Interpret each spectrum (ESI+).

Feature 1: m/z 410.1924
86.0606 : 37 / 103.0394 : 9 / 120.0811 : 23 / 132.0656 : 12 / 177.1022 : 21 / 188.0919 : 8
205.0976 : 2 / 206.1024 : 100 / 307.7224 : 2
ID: Ion C19H28N3O7+, likely [M+H]+ of C19H27N3O7; structure open. Class: Carboxylic acids and derivatives. tR 123 s.
Structure candidates for C19H27N3O7 [M+H]+, most likely first: NCC(=O)NC(Cc1ccccc1)C(=O)N1CC(O)CC1C(=O)OCC(O)CO (in silico) (0.13) | not listed (0.87)
Annotated peaks: 206.1024 = C8H16NO5+ | 188.0919 = C8H14NO4+ | 177.1022 = C10H13N2O+ | 132.0656 = C5H10NO3+ | 120.0811 = C8H10N+ | 103.0394 = C4H7O3+ | 86.0606 = C4H8NO+

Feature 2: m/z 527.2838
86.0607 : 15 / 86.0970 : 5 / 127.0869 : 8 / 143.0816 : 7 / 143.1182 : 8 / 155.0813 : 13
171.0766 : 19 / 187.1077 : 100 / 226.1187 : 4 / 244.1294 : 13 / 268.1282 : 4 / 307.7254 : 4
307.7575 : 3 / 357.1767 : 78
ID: Ion C23H39N6O8+, likely [M+H]+ of C23H38N6O8; structure open. tR 125 s.
Structure candidates for C23H38N6O8 [M+H]+, most likely first: CC(C)CC(NC(=O)CN)C(=O)N1CC(O)CC1C(=O)NCC(=O)N1CCCC1C(=O)NC(C)C(=O)O (in silico) (0.08) | CCC(C)C(NC(=O)CN)C(=O)N1CC(O)CC1C(=O)NCC(=O)N1CCCC1C(=O)NC(C)C(=O)O (in silico) (0.04) | not listed (0.88)
Annotated peaks: 357.1767 = C15H25N4O6+ | 244.1294 = C10H18N3O4+ | 226.1187 = C10H16N3O3+ | 187.1077 = C8H15N2O3+ | 171.0766 = C7H11N2O3+ | 155.0813 = C7H11N2O2+ | 143.1182 = C7H15N2O+ | 143.0816 = C6H11N2O2+ | 127.0869 = C6H11N2O+ | 86.0970 = C5H12N+ | 86.0607 = C4H8NO+

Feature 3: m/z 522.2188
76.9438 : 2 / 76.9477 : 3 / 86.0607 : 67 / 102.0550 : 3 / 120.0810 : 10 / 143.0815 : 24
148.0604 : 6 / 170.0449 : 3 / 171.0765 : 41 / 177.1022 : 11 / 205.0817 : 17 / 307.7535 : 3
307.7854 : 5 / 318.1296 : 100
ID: Ion C23H32N5O9+, likely [M+H]+ of C23H31N5O9; structure open. Class: Carboxylic acids and derivatives. tR 143 s.
Structure candidates for C23H31N5O9 [M+H]+, most likely first: NCC(=O)NC(Cc1ccccc1)C(=O)N1CC(O)CC1C(=O)NCC(=O)NC(CCC(=O)O)C(=O)O (in silico) (0.20) | not listed (0.80)
Annotated peaks: 318.1296 = C12H20N3O7+ | 205.0817 = C7H13N2O5+ | 177.1022 = C10H13N2O+ | 171.0765 = C7H11N2O3+ | 148.0604 = C5H10NO4+ | 143.0815 = C6H11N2O2+ | 120.0810 = C8H10N+ | 86.0607 = C4H8NO+

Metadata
Species: Pseudomonas sp.
Instrument: Q-Exactive
Strain: SVMP4
Project: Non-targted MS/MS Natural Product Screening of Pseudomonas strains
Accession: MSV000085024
